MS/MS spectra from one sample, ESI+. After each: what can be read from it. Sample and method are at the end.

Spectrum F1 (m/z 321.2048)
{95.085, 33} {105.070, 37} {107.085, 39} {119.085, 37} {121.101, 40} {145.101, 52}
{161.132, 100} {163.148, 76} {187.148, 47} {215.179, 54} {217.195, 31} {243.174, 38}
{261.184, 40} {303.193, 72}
Composition C19H29O4+; not identified further. (p = 1.00). RT 351 s.
Peak assignments: 261.184 C17H25O2+; 243.174 C17H23O+; 217.195 C16H25+; 215.179 C16H23+; 187.148 C14H19+; 163.148 C12H19+; 161.132 C12H17+; 145.101 C11H13+; 119.085 C9H11+; 107.085 C8H11+; 105.070 C8H9+; 95.085 C7H11+

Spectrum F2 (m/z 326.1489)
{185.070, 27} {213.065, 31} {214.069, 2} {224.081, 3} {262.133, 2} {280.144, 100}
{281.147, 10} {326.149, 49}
Ion C18H20N3O3+, likely [M+H]+ of C18H19N3O3; structure open. (p = 1.00). RT 351 s.
Possible structures for C18H19N3O3 [M+H]+ (probability): CCC(C)C(NC(=O)c1cc2c(cn1)[nH]c1ccccc12)C(=O)O (0.05); CC(C)CC(NC(=O)c1nccc2c1[nH]c1ccccc12)C(=O)O (in silico) (0.04); CC(C)CC(NC(=O)c1cc2c(cn1)[nH]c1ccccc12)C(=O)O (0.03); none of these (0.88)
Peak assignments: 326.149 C18H20N3O3+ precursor; 280.144 C17H18N3O+; 213.065 C12H9N2O2+; 185.070 C11H9N2O+

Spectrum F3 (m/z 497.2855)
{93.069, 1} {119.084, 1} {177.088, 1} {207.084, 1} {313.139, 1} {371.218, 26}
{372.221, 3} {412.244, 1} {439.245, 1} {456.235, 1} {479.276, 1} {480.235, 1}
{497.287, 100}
Ion C28H42NaO6+, likely [M+Na]+ of C28H42O6; structure open. (p = 0.96). RT 355 s.
Peak assignments: 497.287 C28H42NaO6+ precursor; 371.218 C21H32NaO4+

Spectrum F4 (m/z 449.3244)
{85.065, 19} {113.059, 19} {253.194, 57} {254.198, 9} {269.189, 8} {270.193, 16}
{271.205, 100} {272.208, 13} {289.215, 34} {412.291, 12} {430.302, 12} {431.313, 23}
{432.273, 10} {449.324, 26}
Ion C27H45O5+, likely [M+H]+ of C27H44O5; structure open. Likely class: Steroids and steroid derivatives. (p = 0.95). RT 356 s.
Peak assignments: 449.324 C27H45O5+ precursor; 431.313 C27H43O4+; 289.215 C19H29O2+; 271.205 C19H27O+; 113.059 C6H9O2+; 85.065 C5H9O+

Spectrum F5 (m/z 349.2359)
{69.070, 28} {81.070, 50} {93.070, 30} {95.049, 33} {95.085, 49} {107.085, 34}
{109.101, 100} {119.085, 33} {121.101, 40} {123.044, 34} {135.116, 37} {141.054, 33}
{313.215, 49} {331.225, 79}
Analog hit: FA 18:2;O3 | [M+H-2H2O]+ | delta +56.0262 | +C3H4O. 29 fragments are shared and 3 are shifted. Ion formula C21H33O4+. The link is tentative. RT 356 s.
Peak assignments: 331.225 C21H31O3+; 313.215 C21H29O2+; 135.116 C10H15+; 119.085 C9H11+; 109.101 C8H13+; 107.085 C8H11+; 95.085 C7H11+; 95.049 C6H7O+; 93.070 C7H9+; 81.070 C6H9+; 69.070 C5H9+

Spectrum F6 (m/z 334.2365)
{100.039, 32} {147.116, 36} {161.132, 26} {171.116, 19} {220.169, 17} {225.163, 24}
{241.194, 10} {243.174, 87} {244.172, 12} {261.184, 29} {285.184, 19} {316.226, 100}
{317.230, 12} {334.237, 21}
Composition C20H32NO3+; not identified further. (p = 0.99). RT 357 s.
Peak assignments: 334.237 C20H32NO3+ precursor; 316.226 C20H30NO2+; 285.184 C19H25O2+; 261.184 C17H25O2+; 243.174 C17H23O+; 241.194 C18H25+; 225.163 C17H21+; 220.169 C14H22NO+; 171.116 C13H15+; 161.132 C12H17+; 147.116 C11H15+; 100.039 C4H6NO2+

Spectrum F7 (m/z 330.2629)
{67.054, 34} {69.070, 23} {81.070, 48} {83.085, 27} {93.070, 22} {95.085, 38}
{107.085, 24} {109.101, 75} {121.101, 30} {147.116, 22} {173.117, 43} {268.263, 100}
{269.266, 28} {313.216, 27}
Composition C18H36NO4+; not identified further. (p = 1.00). RT 357 s.
Peak assignments: 268.263 C17H34NO+; 173.117 C9H17O3+; 147.116 C11H15+; 109.101 C8H13+; 107.085 C8H11+; 95.085 C7H11+; 93.070 C7H9+; 83.085 C6H11+; 81.070 C6H9+; 69.070 C5H9+; 67.054 C5H7+

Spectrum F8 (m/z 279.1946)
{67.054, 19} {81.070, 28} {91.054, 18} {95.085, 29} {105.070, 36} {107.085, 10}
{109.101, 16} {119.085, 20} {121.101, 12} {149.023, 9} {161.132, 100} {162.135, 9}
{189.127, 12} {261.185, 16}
Composition C17H27O3+; not identified further. (p = 1.00). RT 358 s.
Peak assignments: 261.185 C17H25O2+; 189.127 C13H17O+; 161.132 C12H17+; 119.085 C9H11+; 109.101 C8H13+; 107.085 C8H11+; 105.070 C8H9+; 95.085 C7H11+; 91.054 C7H7+; 81.070 C6H9+; 67.054 C5H7+

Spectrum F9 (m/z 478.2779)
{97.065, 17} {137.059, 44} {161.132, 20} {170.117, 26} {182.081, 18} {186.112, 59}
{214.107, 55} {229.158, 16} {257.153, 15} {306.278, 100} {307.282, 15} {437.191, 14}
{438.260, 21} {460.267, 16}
Tentative composition C26H40NO7+. (p = 0.84). RT 361 s.
Peak assignments: 460.267 C26H38NO6+; 438.260 C24H38O7+•; 306.278 C20H36NO+; 257.153 C17H21O2+; 229.158 C16H21O+; 214.107 C10H16NO4+; 186.112 C9H16NO3+; 182.081 C9H12NO3+; 170.117 C9H16NO2+; 161.132 C12H17+; 137.059 C8H9O2+; 97.065 C6H9O+

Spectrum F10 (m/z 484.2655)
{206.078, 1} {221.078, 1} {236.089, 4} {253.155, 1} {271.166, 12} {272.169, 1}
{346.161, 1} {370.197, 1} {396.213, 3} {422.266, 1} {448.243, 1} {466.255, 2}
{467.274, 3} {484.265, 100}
Ion C26H39NNaO6+, likely [M+Na]+ of C26H39NO6; structure open. (p = 0.92). RT 364 s.
Peak assignments: 484.265 C26H39NNaO6+ precursor; 466.255 C26H37NNaO5+; 422.266 C25H37NNaO3+; 396.213 C22H31NNaO4+; 370.197 C20H29NNaO4+; 346.161 C17H25NNaO5+; 271.166 C16H24NaO2+; 253.155 C16H22NaO+; 236.089 C10H15NNaO4+; 221.078 C10H14NaO4+; 206.078 C9H13NNaO3+

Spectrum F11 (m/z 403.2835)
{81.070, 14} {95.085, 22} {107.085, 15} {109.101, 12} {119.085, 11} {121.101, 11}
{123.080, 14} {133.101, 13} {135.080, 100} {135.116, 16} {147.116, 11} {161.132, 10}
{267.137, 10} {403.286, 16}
Composition C25H39O4+; not identified further. (p = 1.00). RT 364 s.
Peak assignments: 403.286 C25H39O4+ precursor; 161.132 C12H17+; 147.116 C11H15+; 135.116 C10H15+; 135.080 C9H11O+; 133.101 C10H13+; 123.080 C8H11O+; 119.085 C9H11+; 109.101 C8H13+; 107.085 C8H11+; 95.085 C7H11+; 81.070 C6H9+

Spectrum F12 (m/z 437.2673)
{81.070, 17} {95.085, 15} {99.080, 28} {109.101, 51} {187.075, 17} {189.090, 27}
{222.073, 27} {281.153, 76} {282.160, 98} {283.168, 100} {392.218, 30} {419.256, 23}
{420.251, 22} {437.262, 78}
Composition C28H37O4+; not identified further. (p = 0.98). RT 365 s.
Peak assignments: 437.262 C28H37O4+ precursor; 419.256 C28H35O3+; 283.168 C19H23O2+; 282.160 C19H22O2+•; 281.153 C19H21O2+; 189.090 C12H13O2+; 187.075 C12H11O2+; 109.101 C8H13+; 99.080 C6H11O+; 95.085 C7H11+; 81.070 C6H9+

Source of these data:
Sample origin: Alternaria
Instrument: Q Exactive
This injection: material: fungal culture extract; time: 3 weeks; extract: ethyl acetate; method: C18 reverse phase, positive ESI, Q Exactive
Title: Chemical and Genetic Fungal Diversity
MassIVE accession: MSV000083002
